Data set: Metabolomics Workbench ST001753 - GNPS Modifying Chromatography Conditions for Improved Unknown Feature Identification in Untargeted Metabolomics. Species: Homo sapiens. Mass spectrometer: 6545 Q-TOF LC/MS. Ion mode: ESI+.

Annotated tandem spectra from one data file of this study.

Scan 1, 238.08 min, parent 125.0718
84.044; 100 C4H6NO+ (C2H3N lost)
42.035; 86 C2H4N+ (C4H5NO lost)
84.065; 31
41.039; 21 C3H5+ (C3H4N2O lost)
54.034; 20 C3H4N+ (C3H5NO lost)
95.060; 9 C5H7N2+ (CH2O lost)
69.044; 9 C3H5N2+ (C3H4O lost)
56.050; 8 C3H6N+ (C3H3NO lost)
55.053; 5 C4H7+ (C2H2N2O lost)
ID: The ion is C6H9N2O+.

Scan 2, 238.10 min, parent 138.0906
138.091; 100 C8H12NO+ precursor
121.089; 96
95.074; 14
120.082; 11
110.097; 6 C7H12N+ (CO lost)
122.061; 6 C7H8NO+ (CH4 lost)
96.081; 6 C6H10N+ (C2H2O lost)
79.054; 5 C6H7+ (C2H5NO lost)
105.071; 5
67.054; 4
81.053; 4
93.071; 3
40.954; 3
69.068; 3
ID: Ion C8H12NO+, likely [M+H]+ of C8H11NO; structure open.
Ranked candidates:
  0.25 2,4,6-Trimethylpyridine 1-oxide, Cc1cc(C)[n+]([O-])c(C)c1 as [M+H]+
  0.13 1-hydroxy-2,4,5-trimethylpyridin-1-ium, Cc1cc(C)[n+](O)cc1C as [M]+
  0.09 1-hydroxy-2,3,6-trimethylpyridin-1-ium, Cc1ccc(C)[n+](O)c1C as [M]+
  0.07 1-hydroxy-2,3,4-trimethylpyridin-1-ium, Cc1cc[n+](O)c(C)c1C as [M]+
  0.04 2,3,5-trimethyl-1-oxidopyridin-1-ium, Cc1cc(C)c(C)[n+]([O-])c1 as [M+H]+
  0.42 other

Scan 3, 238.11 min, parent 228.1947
95.086; 100 C7H11+ (C6H15NO2 lost)
55.054; 52 C4H7+ (C9H19NO2 lost)
97.064; 39 C6H9O+ (C7H17NO lost)
81.071; 27 C6H9+ (C7H17NO2 lost)
96.088; 23
67.054; 18 C5H7+ (C8H19NO2 lost)
133.100; 16 C10H13+ (C3H13NO2 lost)
152.148; 12
97.092; 4
86.056; 3
83.083; 2
ID: The ion is C13H26NO2+.

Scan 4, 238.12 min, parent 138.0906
138.092; 100 C8H12NO+ precursor
121.089; 64
54.035; 11 C3H4N+ (C5H8O lost)
95.074; 7
110.097; 6 C7H12N+ (CO lost)
120.050; 6
53.037; 5 C4H5+ (C4H7NO lost)
95.049; 5 C6H7O+ (C2H5N lost)
42.033; 4 C2H4N+ (C6H8O lost)
43.017; 4 C2H3O+ (C6H9N lost)
91.053; 4 C7H7+ (CH5NO lost)
109.052; 3
120.081; 3 C8H10N+ (H2O lost)
93.073; 2
77.037; 2
83.047; 1
105.031; 1
ID: Ion C8H12NO+, likely [M+H]+ of C8H11NO; structure open.
Ranked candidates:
  0.25 2,4,6-Trimethylpyridine 1-oxide, Cc1cc(C)[n+]([O-])c(C)c1 as [M+H]+
  0.13 1-hydroxy-2,4,5-trimethylpyridin-1-ium, Cc1cc(C)[n+](O)cc1C as [M]+
  0.09 1-hydroxy-2,3,6-trimethylpyridin-1-ium, Cc1ccc(C)[n+](O)c1C as [M]+
  0.07 1-hydroxy-2,3,4-trimethylpyridin-1-ium, Cc1cc[n+](O)c(C)c1C as [M]+
  0.04 2,3,5-trimethyl-1-oxidopyridin-1-ium, Cc1cc(C)c(C)[n+]([O-])c1 as [M+H]+
  0.42 other

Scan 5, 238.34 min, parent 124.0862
124.086; 100 C6H10N3+ precursor
42.034; 81 C2H4N+ (C4H6N2 lost)
83.061; 50 C4H7N2+ (C2H3N lost)
107.059; 9 C6H7N2+ (NH3 lost)
107.073; 9
77.038; 4
80.047; 3
ID: The ion is C6H10N3+.

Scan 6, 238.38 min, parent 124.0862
124.086; 100 C6H10N3+ precursor
83.061; 75 C4H7N2+ (C2H3N lost)
42.034; 54 C2H4N+ (C4H6N2 lost)
107.060; 14 C6H7N2+ (NH3 lost)
77.039; 12
106.065; 10
66.034; 9 C4H4N+ (C2H6N2 lost)
43.029; 3
67.054; 3
80.042; 2
44.020; 2
ID: The ion is C6H10N3+. Possibly formed in the source.

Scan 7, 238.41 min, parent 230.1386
230.138; 100 C12H16N5+ precursor
124.086; 29 C6H10N3+ (C6H6N2 lost)
148.088; 12 C8H10N3+ (C4H6N2 lost)
149.082; 11 C7H9N4+ (C5H7N lost)
67.030; 6 C3H3N2+ (C9H13N3 lost)
107.062; 6 C6H7N2+ (C6H9N3 lost)
189.115; 6 C10H13N4+ (C2H3N lost)
118.057; 5
213.117; 4
44.049; 3 C2H6N+ (C10H10N4 lost)
42.034; 3 C2H4N+ (C10H12N4 lost)
82.065; 3 C5H8N+ (C7H8N4 lost)
109.064; 1
58.066; 1
68.026; 1
57.069; 1
62.060; 1
102.921; 1
ID: The ion is C12H16N5+.

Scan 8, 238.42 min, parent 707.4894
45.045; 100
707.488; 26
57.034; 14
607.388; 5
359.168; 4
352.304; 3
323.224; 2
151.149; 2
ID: Unassigned.

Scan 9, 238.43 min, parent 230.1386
230.139; 100 C12H16N5+ precursor
124.088; 28 C6H10N3+ (C6H6N2 lost)
107.060; 21 C6H7N2+ (C6H9N3 lost)
42.035; 6 C2H4N+ (C10H12N4 lost)
154.062; 5
57.070; 4 C4H9+ (C8H7N5 lost)
95.085; 4 C7H11+ (C5H5N5 lost)
82.065; 4 C5H8N+ (C7H8N4 lost)
149.080; 4
189.115; 4 C10H13N4+ (C2H3N lost)
148.086; 3 C8H10N3+ (C4H6N2 lost)
212.233; 3
170.079; 3
212.148; 2
62.060; 2
44.050; 2 C2H6N+ (C10H10N4 lost)
124.117; 1
100.111; 1
189.215; 1
98.064; 1
120.088; 1
ID: The ion is C12H16N5+.

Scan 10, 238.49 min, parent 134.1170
86.097; 100 C5H12N+ (CH4O2 lost)
116.108; 19 C6H14NO+ (H2O lost)
45.035; 15 C2H5O+ (C4H11NO lost)
64.928; 8
134.115; 6
72.082; 4
77.037; 3
79.053; 2
ID: The ion is C6H16NO2+.

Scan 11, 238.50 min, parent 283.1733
45.034; 100 C2H5O+
89.061; 51 C4H9O2+ (C8H18O5 lost)
133.085; 13 C6H13O3+ (C6H14O4 lost)
193.193; 5
83.084; 4 C6H11+
109.100; 3
123.082; 3
69.045; 3
61.037; 2
84.089; 2
199.117; 2
125.095; 2
ID: The ion is C12H27O7+. Possibly formed in the source.

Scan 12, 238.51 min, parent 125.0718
42.034; 100 C2H4N+ (C4H5NO lost)
84.044; 45 C4H6NO+ (C2H3N lost)
107.067; 26
55.018; 19 C3H3O+ (C3H6N2 lost)
66.033; 15 C4H4N+ (C2H5NO lost)
108.063; 12
83.058; 9
69.069; 6 C5H9+ (CN2O lost)
91.055; 4
42.058; 3
ID: The ion is C6H9N2O+.

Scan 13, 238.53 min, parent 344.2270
89.060; 100 C4H9O2+ (*CCOCCO)
45.034; 49 C2H5O+
45.045; 33
133.085; 29 C6H13O3+ (*CCOCCOCCO)
177.110; 19
88.075; 8
111.046; 8
90.062; 8
95.086; 7 C7H11+
238.181; 6
206.074; 5
327.185; 4
326.277; 3
46.064; 3
210.185; 3
203.098; 2
241.230; 2
ID: C14H30O8, seen as [M+NH4]+; assigned to heptaethylene glycol, OCCOCCOCCOCCOCCOCCOCCO.
Ranked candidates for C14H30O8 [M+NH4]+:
  0.95 heptaethylene glycol, OCCOCCOCCOCCOCCOCCOCCO
  0.05 other

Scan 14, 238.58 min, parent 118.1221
58.066; 100 C3H8N+ (C3H8O lost)
59.073; 81
72.081; 76 C4H10N+ (C2H6O lost)
44.050; 72 C2H6N+ (C4H10O lost)
100.113; 66 C6H14N+ (H2O lost)
74.097; 32 C4H12N+ (C2H4O lost)
45.034; 30 C2H5O+ (C4H11N lost)
118.122; 24 C6H16NO+ precursor
42.036; 8
46.066; 4 C2H8N+ (C4H8O lost)
91.054; 3
102.053; 2
86.097; 2
ID: Tentative: N,N-Diethylethanolamine (C6H15NO, [M+H]+), CCN(CC)CCO, or a close isomer.

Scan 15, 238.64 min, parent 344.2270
45.034; 100 C2H5O+
89.060; 87 C4H9O2+
133.085; 74 C6H13O3+
45.044; 37
58.064; 24
70.065; 16
158.012; 15
257.105; 11
46.039; 8
226.060; 8
256.029; 6
300.220; 6
327.191; 5
238.170; 5
255.198; 5
97.065; 4 C6H9O+
222.217; 4
123.077; 2
ID: The ion is C14H34NO8+. Class: Organooxygen compounds.

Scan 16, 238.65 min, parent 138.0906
138.092; 100 C8H12NO+ precursor
121.088; 69
95.072; 14
93.071; 9 C7H9+ (CH3NO lost)
110.096; 7 C7H12N+ (CO lost)
80.048; 6 C5H6N+ (C3H6O lost)
67.055; 5 C5H7+ (C3H5NO lost)
110.072; 5
97.065; 5 C6H9O+ (C2H3N lost)
96.080; 4 C6H10N+ (C2H2O lost)
43.020; 4
107.068; 3
41.038; 3 C3H5+ (C5H7NO lost)
77.038; 3 C6H5+ (C2H7NO lost)
108.081; 2
120.076; 2
42.032; 1
ID: Ion C8H12NO+, likely [M+H]+ of C8H11NO; structure open.
Ranked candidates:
  0.25 2,4,6-Trimethylpyridine 1-oxide, Cc1cc(C)[n+]([O-])c(C)c1 as [M+H]+
  0.13 1-hydroxy-2,4,5-trimethylpyridin-1-ium, Cc1cc(C)[n+](O)cc1C as [M]+
  0.09 1-hydroxy-2,3,6-trimethylpyridin-1-ium, Cc1ccc(C)[n+](O)c1C as [M]+
  0.07 1-hydroxy-2,3,4-trimethylpyridin-1-ium, Cc1cc[n+](O)c(C)c1C as [M]+
  0.04 2,3,5-trimethyl-1-oxidopyridin-1-ium, Cc1cc(C)c(C)[n+]([O-])c1 as [M+H]+
  0.42 other

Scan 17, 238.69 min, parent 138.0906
138.091; 100 C8H12NO+ precursor
121.088; 73
110.095; 14 C7H12N+ (CO lost)
95.073; 14
120.081; 5 C8H10N+ (H2O lost)
94.064; 4 C6H8N+ (C2H4O lost)
108.079; 3 C7H10N+ (CH2O lost)
67.052; 3
123.067; 3
41.039; 3
93.070; 2
82.064; 2
43.019; 1
ID: Ion C8H12NO+, likely [M+H]+ of C8H11NO; structure open.
Ranked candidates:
  0.25 2,4,6-Trimethylpyridine 1-oxide, Cc1cc(C)[n+]([O-])c(C)c1 as [M+H]+
  0.13 1-hydroxy-2,4,5-trimethylpyridin-1-ium, Cc1cc(C)[n+](O)cc1C as [M]+
  0.09 1-hydroxy-2,3,6-trimethylpyridin-1-ium, Cc1ccc(C)[n+](O)c1C as [M]+
  0.07 1-hydroxy-2,3,4-trimethylpyridin-1-ium, Cc1cc[n+](O)c(C)c1C as [M]+
  0.04 2,3,5-trimethyl-1-oxidopyridin-1-ium, Cc1cc(C)c(C)[n+]([O-])c1 as [M+H]+
  0.42 other

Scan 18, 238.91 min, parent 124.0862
124.087; 100 C6H10N3+ precursor
42.034; 97 C2H4N+ (C4H6N2 lost)
83.061; 60 C4H7N2+ (C2H3N lost)
107.059; 17
79.017; 4
109.053; 4
67.028; 4 C3H3N2+ (C3H7N lost)
68.013; 3
79.051; 2
80.048; 2
ID: The ion is C6H10N3+.
